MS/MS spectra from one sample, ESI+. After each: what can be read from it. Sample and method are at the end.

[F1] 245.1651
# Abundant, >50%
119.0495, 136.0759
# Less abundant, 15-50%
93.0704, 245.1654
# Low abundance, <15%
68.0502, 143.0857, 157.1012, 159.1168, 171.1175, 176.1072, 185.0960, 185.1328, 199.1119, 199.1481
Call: The ion is C15H21N2O+. tR 7.2 min.
Peak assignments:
  93.0704 C7H9+ (loss of C8H12N2O)
  119.0495 C8H7O+ (loss of C7H14N2)
  136.0759 C8H10NO+ (loss of C7H11N)
  157.1012 C12H13+ (loss of C3H8N2O)
  171.1175 C13H15+ (loss of C2H6N2O)
  176.1072 C11H14NO+ (loss of C4H7N)
  185.0960 C13H13O+ (loss of C2H8N2)
  185.1328 C14H17+ (loss of CH4N2O)
  245.1654 C15H21N2O+ precursor

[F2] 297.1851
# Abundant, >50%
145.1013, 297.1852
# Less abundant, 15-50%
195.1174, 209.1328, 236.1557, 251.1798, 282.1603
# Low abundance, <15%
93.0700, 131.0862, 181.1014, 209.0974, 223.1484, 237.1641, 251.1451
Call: The ion is C20H25O2+. tR 7.3 min.
Peak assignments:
  93.0700 C7H9+
  131.0862 C10H11+ (loss of C10H14O2)
  145.1013 C11H13+ (loss of C9H12O2)
  181.1014 C14H13+ (loss of C6H12O2)
  195.1174 C15H15+ (loss of C5H10O2)
  209.0974 C15H13O+ (loss of C5H12O)
  209.1328 C16H17+ (loss of C4H8O2)
  223.1484 C17H19+ (loss of C3H6O2)
  237.1641 C18H21+ (loss of C2H4O2)
  251.1798 C19H23+ (loss of CH2O2)
  297.1852 C20H25O2+ precursor

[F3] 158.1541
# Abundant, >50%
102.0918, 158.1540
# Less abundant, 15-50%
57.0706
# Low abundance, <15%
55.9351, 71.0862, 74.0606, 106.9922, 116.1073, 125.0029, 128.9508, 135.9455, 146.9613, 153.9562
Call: Ion C9H20NO+, likely [M+H]+ of C9H19NO; structure open. tR 7.3 min.
Peak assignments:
  57.0706 C4H9+ (loss of C5H11NO)
  102.0918 C5H12NO+ (loss of C4H8)
  158.1540 C9H20NO+ precursor

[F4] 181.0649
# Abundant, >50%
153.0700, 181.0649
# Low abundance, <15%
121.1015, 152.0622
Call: The ion is C13H9O+. tR 7.3 min.
Peak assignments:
  152.0622 C12H8+•
  153.0700 C12H9+ (loss of CO)
  181.0649 C13H9O+ precursor
Ranked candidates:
  30% Fluorenone, O=C1c2ccccc2-c2ccccc21 as [M+H]+
  3% 2-phenylbenzoic acid, O=C(O)c1ccccc1-c1ccccc1 as [M+H-H2O]+
  67% other

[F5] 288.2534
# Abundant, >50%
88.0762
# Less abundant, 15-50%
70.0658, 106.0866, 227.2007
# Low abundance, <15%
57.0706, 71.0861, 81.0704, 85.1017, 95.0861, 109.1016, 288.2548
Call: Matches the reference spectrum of Lauryl diethanolamide. Formula C16H33NO3, ion [M+H]+, structure CCCCCCCCCCCC(=O)N(CCO)CCO. The spectrum does not place double bonds or branches. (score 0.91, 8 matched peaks). tR 7.3 min.
Peak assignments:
  70.0658 C4H8N+
  71.0861 C5H11+
  81.0704 C6H9+
  85.1017 C6H13+
  88.0762 C4H10NO+
  95.0861 C7H11+ (loss of C9H23NO3)
  106.0866 C4H12NO2+ (loss of C12H22O)
  109.1016 C8H13+ (loss of C8H21NO3)
  227.2007 C14H27O2+ (loss of C2H7NO)
  288.2548 C16H34NO3+ precursor

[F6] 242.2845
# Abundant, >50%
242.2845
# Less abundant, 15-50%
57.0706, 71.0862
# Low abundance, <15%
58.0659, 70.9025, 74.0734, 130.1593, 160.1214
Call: The ion is C16H36N+. tR 7.3 min.
Peak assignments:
  57.0706 C4H9+ (loss of C12H27N)
  58.0659 C3H8N+ (loss of C13H28)
  71.0862 C5H11+ (loss of C11H25N)
  130.1593 C8H20N+ (loss of C8H16)
  242.2845 C16H36N+ precursor

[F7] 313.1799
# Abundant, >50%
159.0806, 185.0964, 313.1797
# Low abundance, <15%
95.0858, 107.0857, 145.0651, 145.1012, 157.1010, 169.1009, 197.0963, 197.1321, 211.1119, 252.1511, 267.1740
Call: The ion is C20H25O3+. Likely class: Prenol lipids. tR 7.4 min.
Peak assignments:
  95.0858 C7H11+
  107.0857 C8H11+
  145.0651 C10H9O+ (loss of C10H16O2)
  145.1012 C11H13+ (loss of C9H12O3)
  157.1010 C12H13+ (loss of C8H12O3)
  159.0806 C11H11O+ (loss of C9H14O2)
  169.1009 C13H13+ (loss of C7H12O3)
  185.0964 C13H13O+ (loss of C7H12O2)
  197.0963 C14H13O+ (loss of C6H12O2)
  211.1119 C15H15O+ (loss of C5H10O2)
  313.1797 C20H25O3+ precursor

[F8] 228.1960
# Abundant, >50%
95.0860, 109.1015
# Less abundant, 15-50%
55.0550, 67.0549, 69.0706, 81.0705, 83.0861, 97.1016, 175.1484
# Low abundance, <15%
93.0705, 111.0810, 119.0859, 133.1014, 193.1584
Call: The ion is C13H26NO2+. tR 7.6 min.
Peak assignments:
  55.0550 C4H7+ (loss of C9H19NO2)
  67.0549 C5H7+ (loss of C8H19NO2)
  69.0706 C5H9+ (loss of C8H17NO2)
  81.0705 C6H9+ (loss of C7H17NO2)
  83.0861 C6H11+ (loss of C7H15NO2)
  93.0705 C7H9+ (loss of C6H17NO2)
  95.0860 C7H11+ (loss of C6H15NO2)
  97.1016 C7H13+ (loss of C6H13NO2)
  109.1015 C8H13+ (loss of C5H13NO2)
  111.0810 C7H11O+ (loss of C6H15NO)
  119.0859 C9H11+ (loss of C4H15NO2)
  133.1014 C10H13+ (loss of C3H13NO2)
  175.1484 C13H19+ (loss of 2 H2O + NH3)
  193.1584 C13H21O+ (loss of H2O + NH3)

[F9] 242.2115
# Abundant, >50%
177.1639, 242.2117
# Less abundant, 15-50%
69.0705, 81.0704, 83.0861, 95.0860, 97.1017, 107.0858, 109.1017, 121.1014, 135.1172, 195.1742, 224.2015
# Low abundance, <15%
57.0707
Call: The ion is C14H28NO2+. tR 7.6 min.
Peak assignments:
  57.0707 C4H9+ (loss of C10H19NO2)
  69.0705 C5H9+ (loss of C9H19NO2)
  81.0704 C6H9+ (loss of C8H19NO2)
  83.0861 C6H11+ (loss of C8H17NO2)
  95.0860 C7H11+ (loss of C7H17NO2)
  97.1017 C7H13+ (loss of C7H15NO2)
  107.0858 C8H11+ (loss of C6H17NO2)
  109.1017 C8H13+ (loss of C6H15NO2)
  121.1014 C9H13+ (loss of C5H15NO2)
  177.1639 C13H21+ (loss of CH7NO2)
  195.1742 C13H23O+ (loss of CH5NO)
  224.2015 C14H26NO+ (loss of H2O)
  242.2117 C14H28NO2+ precursor

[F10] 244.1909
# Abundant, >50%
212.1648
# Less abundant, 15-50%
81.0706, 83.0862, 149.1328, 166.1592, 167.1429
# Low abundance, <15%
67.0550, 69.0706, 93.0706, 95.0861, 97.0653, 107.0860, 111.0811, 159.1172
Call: Ion C13H26NO3+, likely [M+H]+ of C13H25NO3; structure open. tR 7.6 min.
Peak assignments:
  67.0550 C5H7+ (loss of C8H19NO3)
  69.0706 C5H9+ (loss of C8H17NO3)
  81.0706 C6H9+ (loss of C7H17NO3)
  83.0862 C6H11+ (loss of C7H15NO3)
  93.0706 C7H9+ (loss of C6H17NO3)
  95.0861 C7H11+ (loss of C6H15NO3)
  97.0653 C6H9O+ (loss of C7H17NO2)
  107.0860 C8H11+ (loss of C5H15NO3)
  111.0811 C7H11O+ (loss of C6H15NO2)
  149.1328 C11H17+ (loss of C2H9NO3)
  159.1172 C12H15+ (loss of CH11NO3)
  166.1592 C11H20N+ (loss of C2H6O3)
  167.1429 C11H19O+ (loss of C2H7NO2)
  212.1648 C12H22NO2+ (loss of CH4O)

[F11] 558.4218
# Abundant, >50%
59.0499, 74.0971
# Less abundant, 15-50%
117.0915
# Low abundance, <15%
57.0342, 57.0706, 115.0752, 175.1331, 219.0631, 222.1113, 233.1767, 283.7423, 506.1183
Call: The ion is C27H60NO10+. Likely class: Organooxygen compounds. tR 7.6 min.
Peak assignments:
  57.0342 C3H5O+
  57.0706 C4H9+
  59.0499 C3H7O+
  117.0915 C6H13O2+
  175.1331 C9H19O3+

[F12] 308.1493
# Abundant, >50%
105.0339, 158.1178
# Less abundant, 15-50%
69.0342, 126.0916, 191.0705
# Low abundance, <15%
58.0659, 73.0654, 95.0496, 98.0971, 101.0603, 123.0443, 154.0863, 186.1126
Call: The ion is C16H22NO5+. Likely class: Carboxylic acids and derivatives. tR 7.7 min.
Peak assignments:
  58.0659 C3H8N+
  69.0342 C4H5O+
  105.0339 C7H5O+
  126.0916 C7H12NO+ (loss of C9H10O4)
  154.0863 C8H12NO2+ (loss of C8H10O3)
  158.1178 C8H16NO2+ (loss of C8H6O3)
  191.0705 C11H11O3+ (loss of C5H11NO2)

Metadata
Source given for the study: environmental samples
Mass spectrometer: Q Exactive HF
Preparation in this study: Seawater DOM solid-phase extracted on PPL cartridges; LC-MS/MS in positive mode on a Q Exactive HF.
This injection: method: LC-MS/MS positive mode, Q Exactive HF; material: seawater dissolved organic matter; setting: ocean cast 43; extract: PPL solid-phase extraction
Dataset: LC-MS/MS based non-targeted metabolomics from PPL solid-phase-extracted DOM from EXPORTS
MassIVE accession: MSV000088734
